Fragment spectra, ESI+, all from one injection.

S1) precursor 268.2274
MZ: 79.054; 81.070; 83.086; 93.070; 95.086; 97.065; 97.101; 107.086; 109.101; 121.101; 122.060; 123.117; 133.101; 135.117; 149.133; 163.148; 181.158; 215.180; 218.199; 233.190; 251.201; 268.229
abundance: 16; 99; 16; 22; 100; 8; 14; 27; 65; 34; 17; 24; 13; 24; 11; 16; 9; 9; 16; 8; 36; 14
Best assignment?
Ion formula C16H30NO2+; adduct and structure open. Confidence 0.97. RT = 10.0 min.
Fragment ions: 79.054 = C6H7+; 81.070 = C6H9+; 83.086 = C6H11+; 93.070 = C7H9+; 95.086 = C7H11+; 97.065 = C6H9O+; 97.101 = C7H13+; 107.086 = C8H11+; 109.101 = C8H13+; 121.101 = C9H13+; 122.060 = C7H8NO+; 123.117 = C9H15+; 133.101 = C10H13+; 135.117 = C10H15+; 149.133 = C11H17+; 163.148 = C12H19+; 181.158 = C12H21O+ (loss of C4H9NO); 215.180 = C16H23+ (loss of 2 H2O + NH3); 233.190 = C16H25O+ (loss of H2O + NH3); 251.201 = C16H27O2+ (loss of NH3); 268.229 = precursor

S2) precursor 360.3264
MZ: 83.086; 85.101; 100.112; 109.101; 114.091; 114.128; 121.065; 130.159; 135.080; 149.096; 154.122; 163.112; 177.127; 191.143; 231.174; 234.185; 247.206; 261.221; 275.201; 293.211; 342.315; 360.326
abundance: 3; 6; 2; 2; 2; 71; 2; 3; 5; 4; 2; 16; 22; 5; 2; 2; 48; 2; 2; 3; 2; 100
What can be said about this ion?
C24H42NO+; most likely C24H41NO as [M+H]+. No structure assigned. Confidence 0.72. RT = 10.0 min.
Fragment ions: 83.086 = C6H11+; 85.101 = C6H13+; 114.128 = C7H16N+; 130.159 = C8H20N+; 135.080 = C9H11O+; 149.096 = C10H13O+; 163.112 = C11H15O+; 177.127 = C12H17O+; 191.143 = C13H19O+; 247.206 = C17H27O+; 360.326 = precursor

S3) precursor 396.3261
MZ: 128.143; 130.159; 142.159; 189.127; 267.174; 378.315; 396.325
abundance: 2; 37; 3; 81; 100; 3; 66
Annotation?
Ion formula probably C27H42NO+. Confidence 0.88. RT = 10.0 min.
Fragment ions: 130.159 = C8H20N+; 189.127 = C13H17O+; 267.174 = C19H23O+; 396.325 = precursor

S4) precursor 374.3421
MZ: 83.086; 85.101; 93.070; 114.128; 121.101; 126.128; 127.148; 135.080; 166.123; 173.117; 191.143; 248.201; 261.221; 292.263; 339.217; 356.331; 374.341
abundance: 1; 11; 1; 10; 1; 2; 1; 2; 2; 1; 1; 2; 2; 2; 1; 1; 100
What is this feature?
C25H44NO+; most likely C25H43NO as [M+H]+. No structure assigned. Class: Benzene and substituted derivatives. Confidence 0.94. RT = 10.0 min.
Fragment ions: 83.086 = C6H11+; 85.101 = C6H13+; 93.070 = C7H9+; 114.128 = C7H16N+; 121.101 = C9H13+; 126.128 = C8H16N+; 127.148 = C9H19+; 135.080 = C9H11O+; 166.123 = C10H16NO+; 191.143 = C13H19O+; 248.201 = C16H26NO+; 261.221 = C18H29O+; 292.263 = C19H34NO+ (loss of C6H10); 356.331 = C25H42N+ (loss of H2O); 374.341 = precursor

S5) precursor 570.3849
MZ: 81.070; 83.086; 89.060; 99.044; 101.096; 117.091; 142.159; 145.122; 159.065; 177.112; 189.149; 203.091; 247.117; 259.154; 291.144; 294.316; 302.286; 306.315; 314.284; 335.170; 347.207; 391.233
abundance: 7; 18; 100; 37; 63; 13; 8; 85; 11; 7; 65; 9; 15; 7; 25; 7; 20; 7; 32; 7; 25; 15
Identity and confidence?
C27H56NO11+; most likely C27H52O11 as [M+NH4]+. No structure assigned. Confidence 0.97. RT = 10.1 min.
Structure candidates for C27H52O11 [M+NH4]+, most likely first: CCCCOCCOCCOCCOCCOC(=O)CCCC(=O)OCCOCCOCCOCCCC (in silico) 0.13; something else 0.87
Fragment ions: 81.070 = C6H9+; 83.086 = C6H11+; 89.060 = C4H9O2+; 99.044 = C5H7O2+; 101.096 = C6H13O+; 117.091 = C6H13O2+; 145.122 = C8H17O2+; 159.065 = C7H11O4+; 177.112 = C8H17O4+; 189.149 = C10H21O3+; 203.091 = C9H15O5+; 247.117 = C11H19O6+; 259.154 = C13H23O5+; 291.144 = C13H23O7+; 294.316 = C20H40N+; 306.315 = C21H40N+

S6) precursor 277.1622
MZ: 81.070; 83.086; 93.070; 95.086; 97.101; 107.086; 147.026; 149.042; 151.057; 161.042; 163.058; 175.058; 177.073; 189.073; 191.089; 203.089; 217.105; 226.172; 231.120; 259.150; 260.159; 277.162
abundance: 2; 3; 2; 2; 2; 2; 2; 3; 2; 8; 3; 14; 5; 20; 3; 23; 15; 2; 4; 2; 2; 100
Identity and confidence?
Ion formula C17H25OS+; adduct and structure open. Confidence 0.91. RT = 10.1 min.
Fragment ions: 81.070 = C6H9+; 83.086 = C6H11+; 93.070 = C7H9+; 95.086 = C7H11+; 97.101 = C7H13+; 107.086 = C8H11+; 147.026 = C9H7S+; 149.042 = C9H9S+; 151.057 = C9H11S+; 161.042 = C10H9S+; 163.058 = C10H11S+; 175.058 = C11H11S+; 177.073 = C11H13S+; 189.073 = C12H13S+ (loss of C5H12O); 191.089 = C12H15S+ (loss of C5H10O); 203.089 = C13H15S+ (loss of C4H10O); 217.105 = C14H17S+ (loss of C3H8O); 231.120 = C15H19S+ (loss of C2H6O); 277.162 = precursor

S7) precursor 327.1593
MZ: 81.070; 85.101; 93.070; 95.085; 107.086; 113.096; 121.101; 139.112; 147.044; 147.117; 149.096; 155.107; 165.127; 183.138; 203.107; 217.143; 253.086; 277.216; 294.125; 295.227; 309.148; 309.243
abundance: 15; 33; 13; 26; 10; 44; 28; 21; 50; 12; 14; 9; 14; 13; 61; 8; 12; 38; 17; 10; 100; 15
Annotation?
Ion formula C20H23O4+; adduct and structure open. Confidence 0.99. RT = 10.1 min.
Fragment ions: 81.070 = C6H9+; 85.101 = C6H13+; 93.070 = C7H9+; 95.085 = C7H11+; 107.086 = C8H11+; 113.096 = C7H13O+; 121.101 = C9H13+; 139.112 = C9H15O+; 147.044 = C9H7O2+; 147.117 = C11H15+; 149.096 = C10H13O+; 155.107 = C9H15O2+; 165.127 = C11H17O+; 203.107 = C13H15O2+; 253.086 = C16H13O3+ (loss of C4H10O); 294.125 = C19H18O3+•; 309.148 = C20H21O3+ (loss of H2O)

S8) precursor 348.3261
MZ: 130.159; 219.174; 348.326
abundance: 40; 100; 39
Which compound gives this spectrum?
Ion formula C23H42NO+; adduct and structure open. Class: Benzene and substituted derivatives. Confidence 1.00. RT = 10.1 min.
Fragment ions: 130.159 = C8H20N+; 219.174 = C15H23O+; 348.326 = precursor

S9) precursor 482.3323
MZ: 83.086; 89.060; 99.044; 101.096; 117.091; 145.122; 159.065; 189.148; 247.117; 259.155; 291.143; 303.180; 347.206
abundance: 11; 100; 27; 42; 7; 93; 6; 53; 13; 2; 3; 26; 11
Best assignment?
C23H48NO9+; most likely C23H44O9 as [M+NH4]+. No structure assigned. Confidence 0.97. RT = 10.2 min.
Fragment ions: 83.086 = C6H11+; 89.060 = C4H9O2+; 99.044 = C5H7O2+; 101.096 = C6H13O+; 117.091 = C6H13O2+; 145.122 = C8H17O2+; 159.065 = C7H11O4+; 189.148 = C10H21O3+; 247.117 = C11H19O6+

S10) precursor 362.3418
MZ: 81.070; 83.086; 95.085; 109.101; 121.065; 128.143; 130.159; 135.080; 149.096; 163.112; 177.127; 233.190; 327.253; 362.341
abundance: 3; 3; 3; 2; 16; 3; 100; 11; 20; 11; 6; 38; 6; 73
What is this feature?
C24H44NO+; most likely C24H43NO as [M+H]+. No structure assigned. Confidence 0.86. RT = 10.2 min.
Fragment ions: 121.065 = C8H9O+; 130.159 = C8H20N+; 135.080 = C9H11O+; 149.096 = C10H13O+; 163.112 = C11H15O+; 177.127 = C12H17O+; 233.190 = C16H25O+; 362.341 = precursor

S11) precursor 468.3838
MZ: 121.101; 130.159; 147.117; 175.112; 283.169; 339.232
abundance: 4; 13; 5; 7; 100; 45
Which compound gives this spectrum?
Formula only (level 4): C31H49NO2, [M+H]+. RT = 10.2 min.
Fragment ions: 130.159 = C8H20N+; 147.117 = C11H15+; 175.112 = C12H15O+; 283.169 = C19H23O2+; 339.232 = C23H31O2+

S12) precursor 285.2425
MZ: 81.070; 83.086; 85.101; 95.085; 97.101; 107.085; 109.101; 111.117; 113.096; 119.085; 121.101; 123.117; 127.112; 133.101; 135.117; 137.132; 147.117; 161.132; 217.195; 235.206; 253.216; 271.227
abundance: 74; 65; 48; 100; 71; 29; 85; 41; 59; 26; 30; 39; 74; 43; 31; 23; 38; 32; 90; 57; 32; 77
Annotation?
C17H33O3+; most likely C17H32O3 as [M+H]+. No structure assigned. Confidence 0.88. RT = 10.2 min.
Fragment ions: 81.070 = C6H9+; 83.086 = C6H11+; 85.101 = C6H13+; 95.085 = C7H11+; 97.101 = C7H13+; 107.085 = C8H11+; 109.101 = C8H13+; 111.117 = C8H15+; 113.096 = C7H13O+; 119.085 = C9H11+; 121.101 = C9H13+; 123.117 = C9H15+; 127.112 = C8H15O+; 133.101 = C10H13+; 135.117 = C10H15+; 137.132 = C10H17+; 147.117 = C11H15+; 217.195 = C16H25+ (loss of CH8O3); 235.206 = C16H27O+ (loss of CH6O2); 253.216 = C16H29O2+ (loss of CH4O); 271.227 = C16H31O3+ (loss of CH2)

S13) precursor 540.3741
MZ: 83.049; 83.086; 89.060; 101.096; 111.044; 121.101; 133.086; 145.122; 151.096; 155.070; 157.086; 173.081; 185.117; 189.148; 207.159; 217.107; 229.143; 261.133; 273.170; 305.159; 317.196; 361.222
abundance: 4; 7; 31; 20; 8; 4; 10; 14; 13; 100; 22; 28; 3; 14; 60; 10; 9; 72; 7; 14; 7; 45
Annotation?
C26H54NO10+; most likely C26H50O10 as [M+NH4]+. No structure assigned. Confidence 0.98. RT = 10.2 min.
Structure candidates for C26H50O10 [M+NH4]+, most likely first: bis[2-[2-(2-butoxyethoxy)ethoxy]ethyl] hexanedioate, CCCCOCCOCCOCCOC(=O)CCCCC(=O)OCCOCCOCCOCCCC 0.47; something else 0.53
Fragment ions: 83.086 = C6H11+; 89.060 = C4H9O2+; 101.096 = C6H13O+; 111.044 = C6H7O2+; 133.086 = C6H13O3+; 145.122 = C8H17O2+; 151.096 = C6H15O4+; 155.070 = C8H11O3+; 157.086 = C8H13O3+; 173.081 = C8H13O4+; 189.148 = C10H21O3+; 207.159 = C10H23O4+; 217.107 = C10H17O5+; 229.143 = C12H21O4+; 261.133 = C12H21O6+; 273.170 = C14H25O5+

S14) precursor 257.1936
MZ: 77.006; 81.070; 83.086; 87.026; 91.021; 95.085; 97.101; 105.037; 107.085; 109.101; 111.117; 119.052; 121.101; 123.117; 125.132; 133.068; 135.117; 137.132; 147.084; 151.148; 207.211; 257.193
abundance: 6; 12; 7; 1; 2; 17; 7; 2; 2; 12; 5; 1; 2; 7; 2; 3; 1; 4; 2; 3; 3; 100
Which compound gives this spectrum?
Ion formula C15H29OS+; adduct and structure open. Confidence 0.95. RT = 10.3 min.
Fragment ions: 77.006 = C2H5OS+; 81.070 = C6H9+; 83.086 = C6H11+; 87.026 = C4H7S+; 91.021 = C3H7OS+; 95.085 = C7H11+; 97.101 = C7H13+; 105.037 = C4H9OS+; 107.085 = C8H11+; 109.101 = C8H13+; 111.117 = C8H15+; 119.052 = C5H11OS+; 121.101 = C9H13+; 123.117 = C9H15+; 125.132 = C9H17+; 133.068 = C6H13OS+; 135.117 = C10H15+; 137.132 = C10H17+; 147.084 = C7H15OS+; 151.148 = C11H19+; 207.211 = C15H27+ (loss of H2OS); 257.193 = precursor

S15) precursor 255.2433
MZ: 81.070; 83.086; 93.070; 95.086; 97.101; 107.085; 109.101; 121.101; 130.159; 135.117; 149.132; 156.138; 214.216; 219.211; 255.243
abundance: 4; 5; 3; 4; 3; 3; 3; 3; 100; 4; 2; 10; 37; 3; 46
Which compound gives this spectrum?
Ion formula C15H31N2O+; adduct and structure open. Confidence 0.95. RT = 10.3 min.
Fragment ions: 83.086 = C6H11+; 130.159 = C8H20N+; 156.138 = C9H18NO+ (loss of C6H13N); 214.216 = C13H28NO+ (loss of C2H3N); 255.243 = precursor

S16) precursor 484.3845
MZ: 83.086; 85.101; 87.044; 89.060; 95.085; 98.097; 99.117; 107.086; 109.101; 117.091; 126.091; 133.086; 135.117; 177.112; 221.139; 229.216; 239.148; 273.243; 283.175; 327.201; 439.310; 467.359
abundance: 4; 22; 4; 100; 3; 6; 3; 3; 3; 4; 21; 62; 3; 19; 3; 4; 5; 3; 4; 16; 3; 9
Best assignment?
Ion formula C24H54NO8+; adduct and structure open. Class: Organooxygen compounds. Confidence 1.00. RT = 10.3 min.
Fragment ions: 85.101 = C6H13+; 89.060 = C4H9O2+; 117.091 = C6H13O2+; 133.086 = C6H13O3+; 177.112 = C8H17O4+; 283.175 = C12H27O7+; 327.201 = C14H31O8+; 467.359 = C24H51O8+ (loss of NH3)

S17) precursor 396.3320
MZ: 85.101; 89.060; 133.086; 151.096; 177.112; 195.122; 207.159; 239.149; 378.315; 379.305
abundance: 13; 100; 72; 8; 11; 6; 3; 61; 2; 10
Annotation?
C20H46NO6+; most likely C20H42O6 as [M+NH4]+. No structure assigned. Class: Organooxygen compounds. Confidence 0.95. RT = 10.3 min.
Structure candidates for C20H42O6 [M+NH4]+, most likely first: 2-[2-[2-[2-(2-decoxyethoxy)ethoxy]ethoxy]ethoxy]ethanol, CCCCCCCCCCOCCOCCOCCOCCOCCO 0.52; CCCCC(C)CCCCOCCOCCOCCOCCOCCO 0.06; CCCCCCC(C)CCOCCOCCOCCOCCOCCO 0.05; CC(C)CCCCCCCOCCOCCOCCOCCOCCO 0.04; CCCCCC(C)CCCOCCOCCOCCOCCOCCO 0.04; something else 0.29
Fragment ions: 85.101 = C6H13+; 89.060 = C4H9O2+; 133.086 = C6H13O3+; 151.096 = C6H15O4+; 177.112 = C8H17O4+; 195.122 = C8H19O5+; 239.149 = C10H23O6+; 379.305 = C20H43O6+ (loss of NH3)

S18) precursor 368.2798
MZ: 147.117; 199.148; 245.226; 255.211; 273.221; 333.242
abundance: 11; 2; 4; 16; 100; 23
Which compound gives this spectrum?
Ion formula C21H38NO4+; adduct and structure open. Class: Prenol lipids. Confidence 1.00. RT = 10.4 min.
Fragment ions: 147.117 = C11H15+; 255.211 = C19H27+; 273.221 = C19H29O+ (loss of C2H9NO3); 333.242 = C21H33O3+ (loss of H2O + NH3)

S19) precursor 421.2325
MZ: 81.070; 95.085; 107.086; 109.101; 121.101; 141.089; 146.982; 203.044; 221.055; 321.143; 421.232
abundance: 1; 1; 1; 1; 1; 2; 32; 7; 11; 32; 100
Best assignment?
C18H39NaO7P+; most likely C18H39O7P as [M+Na]+. No structure assigned. Class: Organic phosphoric acids and derivatives. Confidence 1.00. RT = 10.5 min.
Structure candidates for C18H39O7P [M+Na]+, most likely first: Tri(butoxyethyl)phosphate, CCCCOCCOP(=O)(OCCOCCCC)OCCOCCCC 0.17; something else 0.83
Fragment ions: 141.089 = C6H14NaO2+; 146.982 = C2H5NaO4P+; 203.044 = C6H13NaO4P+; 221.055 = C6H15NaO5P+; 321.143 = C12H27NaO6P+; 421.232 = precursor

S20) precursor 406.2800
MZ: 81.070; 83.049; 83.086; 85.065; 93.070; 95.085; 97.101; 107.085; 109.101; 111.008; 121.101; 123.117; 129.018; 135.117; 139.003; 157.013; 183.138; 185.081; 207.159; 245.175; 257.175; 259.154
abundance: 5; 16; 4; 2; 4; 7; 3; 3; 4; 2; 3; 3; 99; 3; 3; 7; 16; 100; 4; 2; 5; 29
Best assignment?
C20H40NO7+; most likely C20H36O7 as [M+NH4]+. No structure assigned. Confidence 0.96. RT = 10.5 min.
Structure candidates for C20H36O7 [M+NH4]+, most likely first: CCCCCCOC(=O)C(O)(CC(=O)OCCCC)CC(=O)OCCCC 0.28; CCCCCCOC(=O)CC(O)(CC(=O)OCCCC)C(=O)OCCCC (in silico) 0.15; tributyl 2-ethoxypropane-1,2,3-tricarboxylate, CCCCOC(=O)CC(CC(=O)OCCCC)(OCC)C(=O)OCCCC 0.04; something else 0.53
Fragment ions: 81.070 = C6H9+; 83.049 = C5H7O+; 95.085 = C7H11+; 109.101 = C8H13+; 129.018 = C5H5O4+; 157.013 = C6H5O5+; 183.138 = C11H19O2+; 185.081 = C9H13O4+; 207.159 = C10H23O4+; 257.175 = C14H25O4+; 259.154 = C13H23O5+

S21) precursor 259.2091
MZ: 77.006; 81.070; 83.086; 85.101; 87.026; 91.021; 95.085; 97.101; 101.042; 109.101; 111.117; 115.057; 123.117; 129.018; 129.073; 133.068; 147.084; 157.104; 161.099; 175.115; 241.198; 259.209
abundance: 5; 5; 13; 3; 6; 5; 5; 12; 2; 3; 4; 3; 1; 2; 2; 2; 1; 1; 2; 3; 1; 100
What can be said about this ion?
C15H31OS+; most likely C15H30OS as [M+H]+. No structure assigned. Confidence 0.92. RT = 10.6 min.
Fragment ions: 77.006 = C2H5OS+; 81.070 = C6H9+; 83.086 = C6H11+; 85.101 = C6H13+; 87.026 = C4H7S+; 91.021 = C3H7OS+; 95.085 = C7H11+; 97.101 = C7H13+; 101.042 = C5H9S+; 109.101 = C8H13+; 111.117 = C8H15+; 115.057 = C6H11S+; 123.117 = C9H15+; 129.073 = C7H13S+; 133.068 = C6H13OS+; 147.084 = C7H15OS+; 157.104 = C9H17S+; 161.099 = C8H17OS+ (loss of C7H14); 175.115 = C9H19OS+ (loss of C6H12); 241.198 = C15H29S+ (loss of H2O); 259.209 = precursor

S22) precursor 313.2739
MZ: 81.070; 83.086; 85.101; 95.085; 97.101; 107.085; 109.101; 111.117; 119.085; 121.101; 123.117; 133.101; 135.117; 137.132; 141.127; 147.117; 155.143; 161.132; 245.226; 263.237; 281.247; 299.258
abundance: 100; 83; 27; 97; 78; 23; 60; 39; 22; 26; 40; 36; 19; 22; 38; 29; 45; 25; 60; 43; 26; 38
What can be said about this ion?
Ion formula C19H37O3+; adduct and structure open. Class: Fatty Acyls. Confidence 1.00. RT = 10.7 min.
Fragment ions: 81.070 = C6H9+; 83.086 = C6H11+; 85.101 = C6H13+; 95.085 = C7H11+; 97.101 = C7H13+; 107.085 = C8H11+; 109.101 = C8H13+; 111.117 = C8H15+; 119.085 = C9H11+; 121.101 = C9H13+; 123.117 = C9H15+; 133.101 = C10H13+; 135.117 = C10H15+; 137.132 = C10H17+; 141.127 = C9H17O+; 147.117 = C11H15+; 155.143 = C10H19O+; 161.132 = C12H17+; 245.226 = C18H29+ (loss of CH8O3); 263.237 = C18H31O+ (loss of CH6O2); 281.247 = C18H33O2+ (loss of CH4O); 299.258 = C18H35O3+ (loss of CH2)

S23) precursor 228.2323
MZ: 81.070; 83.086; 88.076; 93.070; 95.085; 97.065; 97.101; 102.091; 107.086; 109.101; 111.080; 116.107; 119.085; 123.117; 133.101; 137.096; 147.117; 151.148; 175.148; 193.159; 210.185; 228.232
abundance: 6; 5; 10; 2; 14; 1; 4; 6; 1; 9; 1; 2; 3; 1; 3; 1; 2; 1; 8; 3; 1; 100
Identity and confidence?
C14H30NO+; most likely C14H29NO as [M+H]+. No structure assigned. Confidence 0.92. RT = 10.7 min.
Structure candidates for C14H29NO [M+H]+, most likely first: 2-aminotetradec-3-en-1-ol, CCCCCCCCCCC=CC(N)CO 0.26; something else 0.74
Fragment ions: 81.070 = C6H9+; 83.086 = C6H11+; 88.076 = C4H10NO+; 93.070 = C7H9+; 95.085 = C7H11+; 97.065 = C6H9O+; 97.101 = C7H13+; 102.091 = C5H12NO+; 107.086 = C8H11+; 109.101 = C8H13+; 111.080 = C7H11O+; 116.107 = C6H14NO+; 123.117 = C9H15+; 151.148 = C11H19+ (loss of C3H11NO); 228.232 = precursor

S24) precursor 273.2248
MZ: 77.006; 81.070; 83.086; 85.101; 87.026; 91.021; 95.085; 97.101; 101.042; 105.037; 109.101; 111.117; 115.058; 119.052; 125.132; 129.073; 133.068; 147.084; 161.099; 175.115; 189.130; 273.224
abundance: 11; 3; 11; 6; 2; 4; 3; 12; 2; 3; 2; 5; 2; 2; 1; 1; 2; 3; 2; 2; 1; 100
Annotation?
C16H33OS+; most likely C16H32OS as [M+H]+. No structure assigned. Confidence 0.90. RT = 10.8 min.
Fragment ions: 77.006 = C2H5OS+; 81.070 = C6H9+; 83.086 = C6H11+; 85.101 = C6H13+; 87.026 = C4H7S+; 91.021 = C3H7OS+; 95.085 = C7H11+; 97.101 = C7H13+; 101.042 = C5H9S+; 105.037 = C4H9OS+; 109.101 = C8H13+; 111.117 = C8H15+; 115.058 = C6H11S+; 119.052 = C5H11OS+; 125.132 = C9H17+; 129.073 = C7H13S+; 133.068 = C6H13OS+; 147.084 = C7H15OS+; 161.099 = C8H17OS+; 175.115 = C9H19OS+ (loss of C7H14); 189.130 = C10H21OS+ (loss of C6H12); 273.224 = precursor

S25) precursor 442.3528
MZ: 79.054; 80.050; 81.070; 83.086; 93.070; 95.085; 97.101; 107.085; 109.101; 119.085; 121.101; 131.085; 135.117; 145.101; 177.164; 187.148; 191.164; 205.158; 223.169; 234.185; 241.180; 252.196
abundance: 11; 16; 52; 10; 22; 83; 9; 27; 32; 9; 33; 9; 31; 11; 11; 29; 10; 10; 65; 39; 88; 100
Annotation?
Ion formula probably C25H48NO5+. Confidence 0.90. RT = 10.8 min.
Fragment ions: 79.054 = C6H7+; 80.050 = C5H6N+; 81.070 = C6H9+; 83.086 = C6H11+; 93.070 = C7H9+; 95.085 = C7H11+; 97.101 = C7H13+; 107.085 = C8H11+; 109.101 = C8H13+; 119.085 = C9H11+; 121.101 = C9H13+; 131.085 = C10H11+; 135.117 = C10H15+; 145.101 = C11H13+; 177.164 = C13H21+; 187.148 = C14H19+; 191.164 = C10H23O3+; 205.158 = C14H21O+; 223.169 = C14H23O2+; 234.185 = C15H24NO+; 241.180 = C14H25O3+; 252.196 = C15H26NO2+

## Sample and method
Source given for the study: environmental samples
Acquired on: Q Exactive
Study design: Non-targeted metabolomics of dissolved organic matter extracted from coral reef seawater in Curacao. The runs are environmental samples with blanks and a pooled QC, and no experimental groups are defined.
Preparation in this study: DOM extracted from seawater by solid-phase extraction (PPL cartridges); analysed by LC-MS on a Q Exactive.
Method: Q Exactive LC-MS
Extract: solid-phase extraction (PPL)
Material: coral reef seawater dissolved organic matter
Setting: coral reef
Title: DOM - Curacao Coral Reef
